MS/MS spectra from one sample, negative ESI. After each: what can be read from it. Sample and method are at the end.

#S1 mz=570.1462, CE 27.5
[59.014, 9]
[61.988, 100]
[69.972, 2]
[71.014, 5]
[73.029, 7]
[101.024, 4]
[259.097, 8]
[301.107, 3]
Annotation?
Level 4: C24H28NO15-.
Peak assignments: 59.014 C2H3O2- | 71.014 C3H3O2- | 73.029 C3H5O2- | 101.024 C4H5O3- | 259.097 C15H15O4-

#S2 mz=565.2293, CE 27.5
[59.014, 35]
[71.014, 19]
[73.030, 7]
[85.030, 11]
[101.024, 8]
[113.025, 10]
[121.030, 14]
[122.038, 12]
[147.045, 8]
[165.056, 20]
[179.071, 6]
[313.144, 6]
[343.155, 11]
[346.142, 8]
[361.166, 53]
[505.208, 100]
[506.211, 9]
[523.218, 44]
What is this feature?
Composition C28H37O12-; not identified further.
Peak assignments: 59.014 C2H3O2- | 71.014 C3H3O2- | 73.030 C3H5O2- | 85.030 C4H5O2- | 101.024 C4H5O3- | 113.025 C5H5O3- | 121.030 C7H5O2- | 122.038 C7H6O2-• | 147.045 C9H7O2- | 165.056 C9H9O3- | 179.071 C10H11O3- | 343.155 C20H23O5- | 361.166 C20H25O6- | 505.208 C26H33O10- loss of C2H4O2 | 523.218 C26H35O11- loss of C2H2O

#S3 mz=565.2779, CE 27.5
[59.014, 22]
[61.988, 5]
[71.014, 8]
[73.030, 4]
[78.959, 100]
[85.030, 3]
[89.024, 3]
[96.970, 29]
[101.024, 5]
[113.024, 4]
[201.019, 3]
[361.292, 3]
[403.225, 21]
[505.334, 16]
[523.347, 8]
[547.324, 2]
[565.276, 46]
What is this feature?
Ion C26H46O11P-, likely [M-H]- of C26H47O11P; structure open.
Peak assignments: 59.014 C2H3O2- | 71.014 C3H3O2- | 78.959 O3P- | 96.970 H2O4P- | 101.024 C4H5O3- | 403.225 C20H36O6P- | 565.276 C26H46O11P- precursor

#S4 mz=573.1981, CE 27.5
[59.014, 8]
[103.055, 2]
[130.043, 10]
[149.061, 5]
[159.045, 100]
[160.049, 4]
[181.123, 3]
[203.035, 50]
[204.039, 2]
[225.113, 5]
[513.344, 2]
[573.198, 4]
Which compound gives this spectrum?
Ion C29H33O12-, likely [M-H]- of C29H34O12; structure open.
Peak assignments: 59.014 C2H3O2- | 130.043 C9H6O-• | 149.061 C9H9O2- | 159.045 C10H7O2- | 203.035 C11H7O4- | 225.113 C12H17O4- | 573.198 C29H33O12- precursor

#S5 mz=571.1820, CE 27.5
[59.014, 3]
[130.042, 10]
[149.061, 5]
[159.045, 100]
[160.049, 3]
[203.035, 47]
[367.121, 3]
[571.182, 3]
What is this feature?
Unassigned.

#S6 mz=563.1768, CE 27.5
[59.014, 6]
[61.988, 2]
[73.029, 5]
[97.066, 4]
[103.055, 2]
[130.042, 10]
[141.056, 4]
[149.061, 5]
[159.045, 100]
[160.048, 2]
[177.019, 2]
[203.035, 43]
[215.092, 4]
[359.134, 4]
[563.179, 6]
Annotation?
Ion C27H31O13-, likely [M-H]- of C27H32O13; structure open.
Peak assignments: 59.014 C2H3O2- | 73.029 C3H5O2- | 97.066 C6H9O- | 130.042 C9H6O-• | 141.056 C7H9O3- | 149.061 C9H9O2- | 159.045 C10H7O2- | 203.035 C11H7O4- | 563.179 C27H31O13- precursor

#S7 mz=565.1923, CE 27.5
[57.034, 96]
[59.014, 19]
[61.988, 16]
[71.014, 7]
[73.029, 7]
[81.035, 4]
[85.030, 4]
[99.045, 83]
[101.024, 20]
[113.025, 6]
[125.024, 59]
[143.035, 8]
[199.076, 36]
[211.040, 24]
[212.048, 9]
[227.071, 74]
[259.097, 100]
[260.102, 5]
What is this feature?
Composition C27H33O13-; not identified further.
Peak assignments: 57.034 C3H5O- | 59.014 C2H3O2- | 71.014 C3H3O2- | 73.029 C3H5O2- | 81.035 C5H5O- | 85.030 C4H5O2- | 99.045 C5H7O2- | 101.024 C4H5O3- | 113.025 C5H5O3- | 125.024 C6H5O3- | 143.035 C6H7O4- | 199.076 C13H11O2- | 211.040 C13H7O3- | 227.071 C14H11O3- | 259.097 C15H15O4-

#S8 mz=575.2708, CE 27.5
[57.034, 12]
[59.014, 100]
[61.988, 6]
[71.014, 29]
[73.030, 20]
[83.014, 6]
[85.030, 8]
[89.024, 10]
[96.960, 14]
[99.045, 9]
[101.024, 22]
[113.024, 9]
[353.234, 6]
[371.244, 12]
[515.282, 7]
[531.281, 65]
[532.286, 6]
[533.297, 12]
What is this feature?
Composition C27H43O13-; not identified further.
Peak assignments: 57.034 C3H5O- | 59.014 C2H3O2- | 71.014 C3H3O2- | 73.030 C3H5O2- | 83.014 C4H3O2- | 85.030 C4H5O2- | 89.024 C3H5O3- | 99.045 C5H7O2- | 101.024 C4H5O3- | 113.024 C5H5O3- | 353.234 C20H33O5- | 371.244 C20H35O6- | 531.281 C26H43O11- loss of CO2

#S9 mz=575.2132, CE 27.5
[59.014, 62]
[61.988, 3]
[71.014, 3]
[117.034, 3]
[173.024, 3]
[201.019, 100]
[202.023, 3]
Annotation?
Composition C29H35O12-; not identified further.
Peak assignments: 59.014 C2H3O2-

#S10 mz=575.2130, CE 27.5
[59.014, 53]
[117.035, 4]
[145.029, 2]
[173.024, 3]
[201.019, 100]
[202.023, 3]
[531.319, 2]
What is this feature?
Composition C29H35O12-; not identified further.
Peak assignments: 59.014 C2H3O2-

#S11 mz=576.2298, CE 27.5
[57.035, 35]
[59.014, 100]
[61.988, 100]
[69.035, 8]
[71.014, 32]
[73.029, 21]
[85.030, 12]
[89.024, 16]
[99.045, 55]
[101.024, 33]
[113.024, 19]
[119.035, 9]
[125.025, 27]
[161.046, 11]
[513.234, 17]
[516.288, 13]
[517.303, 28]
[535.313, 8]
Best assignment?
Tentative composition C25H38NO14-.
Peak assignments: 57.035 C3H5O- | 59.014 C2H3O2- | 69.035 C4H5O- | 71.014 C3H3O2- | 73.029 C3H5O2- | 85.030 C4H5O2- | 89.024 C3H5O3- | 99.045 C5H7O2- | 101.024 C4H5O3- | 113.024 C5H5O3- | 119.035 C4H7O4- | 125.025 C6H5O3- | 161.046 C6H9O5-

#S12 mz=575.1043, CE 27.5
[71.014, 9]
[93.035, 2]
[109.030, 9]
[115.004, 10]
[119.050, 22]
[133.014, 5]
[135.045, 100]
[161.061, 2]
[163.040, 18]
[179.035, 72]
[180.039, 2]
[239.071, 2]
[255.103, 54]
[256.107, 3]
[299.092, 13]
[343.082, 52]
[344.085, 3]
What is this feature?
Ion C26H23O15-, likely [M-H]- of C26H24O15; structure open.
Candidates for C26H24O15 [M-H]-, with the chance of each: O=C(O)CC(OC(=O)C1C(c2ccc(O)cc2)C(C(=O)OC(CC(=O)O)C(=O)O)C1c1ccc(O)c(O)c1)C(=O)O (in silico) (11%) | something else (89%)
Peak assignments: 71.014 C3H3O2- | 109.030 C6H5O2- | 115.004 C4H3O4- | 119.050 C8H7O- | 133.014 C4H5O5- | 135.045 C8H7O2- | 163.040 C9H7O3- | 179.035 C9H7O4- | 255.103 C16H15O3- | 299.092 C17H15O5- | 343.082 C18H15O7-

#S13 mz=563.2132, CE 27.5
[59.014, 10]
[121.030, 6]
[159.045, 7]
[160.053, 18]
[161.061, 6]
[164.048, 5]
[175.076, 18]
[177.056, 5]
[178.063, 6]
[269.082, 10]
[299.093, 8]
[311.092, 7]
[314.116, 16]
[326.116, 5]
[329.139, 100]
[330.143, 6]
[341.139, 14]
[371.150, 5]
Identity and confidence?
Ion C28H35O12-, likely [M-H]- of C28H36O12; structure open. Likely class: Lignan glycosides.
Candidates for C28H36O12 [M-H]-, with the chance of each: COc1cc(CC2COC(c3ccc(OC4OC(COC(C)=O)C(O)C(O)C4O)c(OC)c3)C2CO)ccc1O (19%) | something else (81%)
Peak assignments: 59.014 C2H3O2- | 121.030 C7H5O2- | 159.045 C10H7O2- | 160.053 C10H8O2-• | 161.061 C10H9O2- | 175.076 C11H11O2- | 177.056 C10H9O3- | 269.082 C16H13O4- | 299.093 C17H15O5- | 311.092 C18H15O5- | 314.116 C18H18O5-• | 329.139 C19H21O5- | 341.139 C20H21O5- | 371.150 C21H23O6-

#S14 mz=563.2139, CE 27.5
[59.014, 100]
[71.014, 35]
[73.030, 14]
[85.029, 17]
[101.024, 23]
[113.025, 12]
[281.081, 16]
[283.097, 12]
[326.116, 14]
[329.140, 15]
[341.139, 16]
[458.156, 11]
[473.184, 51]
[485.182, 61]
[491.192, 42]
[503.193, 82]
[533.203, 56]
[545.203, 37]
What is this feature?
Composition C28H35O12-; not identified further.
Peak assignments: 59.014 C2H3O2- | 71.014 C3H3O2- | 73.030 C3H5O2- | 85.029 C4H5O2- | 101.024 C4H5O3- | 113.025 C5H5O3- | 326.116 C19H18O5-• | 329.140 C19H21O5- | 341.139 C20H21O5- | 485.182 C26H29O9- loss of C2H6O3 | 491.192 C25H31O10- loss of C3H4O2 | 503.193 C26H31O10- loss of C2H4O2 | 533.203 C27H33O11- loss of CH2O | 545.203 C28H33O11- loss of H2O

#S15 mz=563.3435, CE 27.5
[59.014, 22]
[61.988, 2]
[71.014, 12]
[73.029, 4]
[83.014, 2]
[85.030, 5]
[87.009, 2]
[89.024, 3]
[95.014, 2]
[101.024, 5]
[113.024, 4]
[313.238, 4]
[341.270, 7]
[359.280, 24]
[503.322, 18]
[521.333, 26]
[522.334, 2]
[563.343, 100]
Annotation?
Composition C28H51O11-; not identified further.
Peak assignments: 59.014 C2H3O2- | 71.014 C3H3O2- | 73.029 C3H5O2- | 83.014 C4H3O2- | 85.030 C4H5O2- | 87.009 C3H3O3- | 89.024 C3H5O3- | 95.014 C5H3O2- | 101.024 C4H5O3- | 113.024 C5H5O3- | 313.238 C18H33O4- | 341.270 C20H37O4- | 359.280 C20H39O5- | 503.322 C26H47O9- loss of C2H4O2 | 521.333 C26H49O10- loss of C2H2O | 563.343 C28H51O11- precursor

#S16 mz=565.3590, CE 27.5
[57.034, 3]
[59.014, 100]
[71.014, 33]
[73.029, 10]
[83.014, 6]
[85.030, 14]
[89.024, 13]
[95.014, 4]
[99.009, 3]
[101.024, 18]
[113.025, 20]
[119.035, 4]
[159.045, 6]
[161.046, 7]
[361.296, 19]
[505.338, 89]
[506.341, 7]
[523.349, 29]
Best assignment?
Composition C28H53O11-; not identified further. Likely class: Fatty Acyls.
Peak assignments: 59.014 C2H3O2- | 71.014 C3H3O2- | 73.029 C3H5O2- | 83.014 C4H3O2- | 85.030 C4H5O2- | 89.024 C3H5O3- | 95.014 C5H3O2- | 101.024 C4H5O3- | 113.025 C5H5O3- | 159.045 C10H7O2- | 161.046 C6H9O5- | 361.296 C20H41O5- | 505.338 C26H49O9- loss of C2H4O2 | 523.349 C26H51O10- loss of C2H2O

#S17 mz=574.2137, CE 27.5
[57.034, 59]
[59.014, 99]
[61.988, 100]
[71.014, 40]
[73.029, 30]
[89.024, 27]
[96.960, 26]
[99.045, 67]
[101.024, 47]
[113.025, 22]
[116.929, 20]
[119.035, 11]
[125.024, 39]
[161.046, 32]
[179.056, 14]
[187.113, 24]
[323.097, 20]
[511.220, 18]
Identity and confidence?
Tentative composition C25H36NO14-.
Peak assignments: 57.034 C3H5O- | 59.014 C2H3O2- | 71.014 C3H3O2- | 73.029 C3H5O2- | 89.024 C3H5O3- | 99.045 C5H7O2- | 101.024 C4H5O3- | 113.025 C5H5O3- | 119.035 C4H7O4- | 125.024 C6H5O3- | 161.046 C6H9O5- | 179.056 C6H11O6- | 187.113 C13H15O-

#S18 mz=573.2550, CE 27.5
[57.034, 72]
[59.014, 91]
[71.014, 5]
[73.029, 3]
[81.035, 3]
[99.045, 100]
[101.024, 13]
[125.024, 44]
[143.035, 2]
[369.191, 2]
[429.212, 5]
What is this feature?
Ion C27H41O13-, likely [M-H]- of C27H42O13; structure open. Likely class: Saccharolipids.
Peak assignments: 57.034 C3H5O- | 59.014 C2H3O2- | 71.014 C3H3O2- | 99.045 C5H7O2- | 101.024 C4H5O3- | 125.024 C6H5O3-

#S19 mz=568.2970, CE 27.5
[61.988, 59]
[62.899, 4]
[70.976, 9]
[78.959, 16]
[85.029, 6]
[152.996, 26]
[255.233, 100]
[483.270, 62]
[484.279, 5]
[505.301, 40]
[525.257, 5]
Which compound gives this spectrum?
No annotation.

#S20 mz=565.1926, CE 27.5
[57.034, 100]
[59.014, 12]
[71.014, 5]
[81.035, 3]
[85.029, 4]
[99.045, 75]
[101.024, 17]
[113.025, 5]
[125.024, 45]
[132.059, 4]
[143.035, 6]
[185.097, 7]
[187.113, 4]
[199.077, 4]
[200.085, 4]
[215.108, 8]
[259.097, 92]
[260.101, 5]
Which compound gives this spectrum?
Ion C27H33O13-, likely [M-H]- of C27H34O13; structure open.
Peak assignments: 57.034 C3H5O- | 59.014 C2H3O2- | 71.014 C3H3O2- | 99.045 C5H7O2- | 101.024 C4H5O3- | 113.025 C5H5O3- | 125.024 C6H5O3- | 143.035 C6H7O4- | 185.097 C13H13O- | 199.077 C13H11O2- | 215.108 C14H15O2- | 259.097 C15H15O4-

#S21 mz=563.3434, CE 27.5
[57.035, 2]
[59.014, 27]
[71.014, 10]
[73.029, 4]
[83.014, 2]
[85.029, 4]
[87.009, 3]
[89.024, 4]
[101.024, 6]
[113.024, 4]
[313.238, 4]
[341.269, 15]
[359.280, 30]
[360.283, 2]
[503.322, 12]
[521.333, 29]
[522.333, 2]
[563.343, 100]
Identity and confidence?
Composition C28H51O11-; not identified further.
Peak assignments: 57.035 C3H5O- | 59.014 C2H3O2- | 71.014 C3H3O2- | 73.029 C3H5O2- | 83.014 C4H3O2- | 85.029 C4H5O2- | 87.009 C3H3O3- | 89.024 C3H5O3- | 101.024 C4H5O3- | 113.024 C5H5O3- | 313.238 C18H33O4- | 359.280 C20H39O5- | 503.322 C26H47O9- loss of C2H4O2 | 521.333 C26H49O10- loss of C2H2O | 563.343 C28H51O11- precursor

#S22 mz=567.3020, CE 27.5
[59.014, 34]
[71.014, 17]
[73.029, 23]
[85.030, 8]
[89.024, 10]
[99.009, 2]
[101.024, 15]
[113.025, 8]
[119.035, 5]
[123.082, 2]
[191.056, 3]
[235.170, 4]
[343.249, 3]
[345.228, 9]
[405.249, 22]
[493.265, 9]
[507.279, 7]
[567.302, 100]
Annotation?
The ion is best explained as C26H47O13-.
Peak assignments: 59.014 C2H3O2- | 71.014 C3H3O2- | 73.029 C3H5O2- | 85.030 C4H5O2- | 89.024 C3H5O3- | 99.009 C4H3O3- | 101.024 C4H5O3- | 113.025 C5H5O3- | 119.035 C4H7O4- | 123.082 C8H11O- | 191.056 C7H11O6- | 235.170 C15H23O2- | 343.249 C19H35O5- | 345.228 C18H33O6- | 405.249 C20H37O8- | 493.265 C23H41O11- loss of C3H6O2 | 567.302 C26H47O13- precursor

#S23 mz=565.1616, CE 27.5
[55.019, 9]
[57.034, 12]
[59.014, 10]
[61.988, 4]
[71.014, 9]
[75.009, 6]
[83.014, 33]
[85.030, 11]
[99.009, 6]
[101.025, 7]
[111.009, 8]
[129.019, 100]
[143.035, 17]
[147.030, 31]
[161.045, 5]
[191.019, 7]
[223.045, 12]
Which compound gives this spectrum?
Composition C19H33O19-; not identified further.
Peak assignments: 55.019 C3H3O- | 57.034 C3H5O- | 59.014 C2H3O2- | 71.014 C3H3O2- | 75.009 C2H3O3- | 83.014 C4H3O2- | 85.030 C4H5O2- | 99.009 C4H3O3- | 101.025 C4H5O3- | 111.009 C5H3O3- | 129.019 C5H5O4- | 143.035 C6H7O4- | 147.030 C5H7O5- | 161.045 C6H9O5- | 191.019 C6H7O7-

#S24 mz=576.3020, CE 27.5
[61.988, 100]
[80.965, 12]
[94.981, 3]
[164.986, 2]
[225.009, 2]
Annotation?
No confident match or formula.

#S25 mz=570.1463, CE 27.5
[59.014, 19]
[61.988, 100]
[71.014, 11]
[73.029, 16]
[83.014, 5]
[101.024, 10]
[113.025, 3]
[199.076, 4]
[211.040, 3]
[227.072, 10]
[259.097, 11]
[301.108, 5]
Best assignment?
Formula only (level 4): ion C24H28NO15-; adduct uncertain.
Peak assignments: 59.014 C2H3O2- | 71.014 C3H3O2- | 73.029 C3H5O2- | 83.014 C4H3O2- | 101.024 C4H5O3- | 199.076 C13H11O2- | 227.072 C14H11O3- | 259.097 C15H15O4- | 301.108 C17H17O5-

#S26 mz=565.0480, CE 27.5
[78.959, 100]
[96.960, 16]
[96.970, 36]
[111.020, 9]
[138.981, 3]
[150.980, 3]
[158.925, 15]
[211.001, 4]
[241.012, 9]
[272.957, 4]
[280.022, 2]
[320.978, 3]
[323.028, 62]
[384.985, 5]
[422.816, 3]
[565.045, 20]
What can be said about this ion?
[M-H]- of Uridine diphosphate glucose (C15H24N2O17P2); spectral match. O=c1ccn(C2OC(COP(=O)(O)OP(=O)(O)OC3OC(CO)C(O)C(O)C3O)C(O)C2O)c(=O)[nH]1 Regioisomers cannot be ruled out by MS2.
Peak assignments: 78.959 O3P- | 96.970 H2O4P- | 111.020 C4H3N2O2- | 138.981 C2H4O5P- | 150.980 C3H4O5P- | 211.001 C5H8O7P- | 241.012 C6H10O8P- | 320.978 C8H6N2O10P- | 323.028 C9H12N2O9P- | 384.985 C9H11N2O11P2- | 565.045 C15H23N2O17P2- precursor

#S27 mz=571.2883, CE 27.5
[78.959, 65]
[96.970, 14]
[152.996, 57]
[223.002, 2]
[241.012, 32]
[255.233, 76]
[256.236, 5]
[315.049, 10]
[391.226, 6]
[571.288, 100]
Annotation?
Lipid: LPI 16:0 (C25H49O12P, [M-H]-). Branching and the place of the chain on the backbone are not determined.
Peak assignments: 78.959 O3P- | 96.970 H2O4P- | 152.996 C3H6O5P- | 241.012 C6H10O8P- | 255.233 C16H31O2- | 315.049 C9H16O10P- | 391.226 C19H36O6P- | 571.288 C25H48O12P- precursor

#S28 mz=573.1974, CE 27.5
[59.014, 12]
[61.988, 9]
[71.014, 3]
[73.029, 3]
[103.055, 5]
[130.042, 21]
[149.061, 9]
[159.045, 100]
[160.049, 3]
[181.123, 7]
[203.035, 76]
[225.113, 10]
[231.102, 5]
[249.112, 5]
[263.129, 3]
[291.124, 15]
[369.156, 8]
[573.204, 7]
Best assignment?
Ion C29H33O12-, likely [M-H]- of C29H34O12; structure open.
Peak assignments: 59.014 C2H3O2- | 103.055 C8H7- | 130.042 C9H6O-• | 149.061 C9H9O2- | 159.045 C10H7O2- | 181.123 C11H17O2- | 203.035 C11H7O4- | 225.113 C12H17O4- | 231.102 C14H15O3- | 291.124 C16H19O5- | 369.156 C18H25O8- | 573.204 C29H33O12- precursor

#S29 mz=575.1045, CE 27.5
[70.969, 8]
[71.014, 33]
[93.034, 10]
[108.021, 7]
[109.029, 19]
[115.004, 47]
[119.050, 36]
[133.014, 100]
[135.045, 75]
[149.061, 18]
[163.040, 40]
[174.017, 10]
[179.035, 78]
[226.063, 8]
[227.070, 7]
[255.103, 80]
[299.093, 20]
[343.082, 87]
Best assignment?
Ion C26H23O15-, likely [M-H]- of C26H24O15; structure open.
Candidates for C26H24O15 [M-H]-, with the chance of each: O=C(O)CC(OC(=O)C1C(c2ccc(O)cc2)C(C(=O)OC(CC(=O)O)C(=O)O)C1c1ccc(O)c(O)c1)C(=O)O (in silico) (11%) | something else (89%)
Peak assignments: 71.014 C3H3O2- | 93.034 C6H5O- | 109.029 C6H5O2- | 115.004 C4H3O4- | 119.050 C8H7O- | 133.014 C4H5O5- | 135.045 C8H7O2- | 149.061 C9H9O2- | 163.040 C9H7O3- | 179.035 C9H7O4- | 255.103 C16H15O3- | 299.093 C17H15O5- | 343.082 C18H15O7-

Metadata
Source given for the study: Ficus carica
MS platform: Q Exactive
Dataset: Reference metabolome of Ficus carica, several tissues, redundant spectra removed
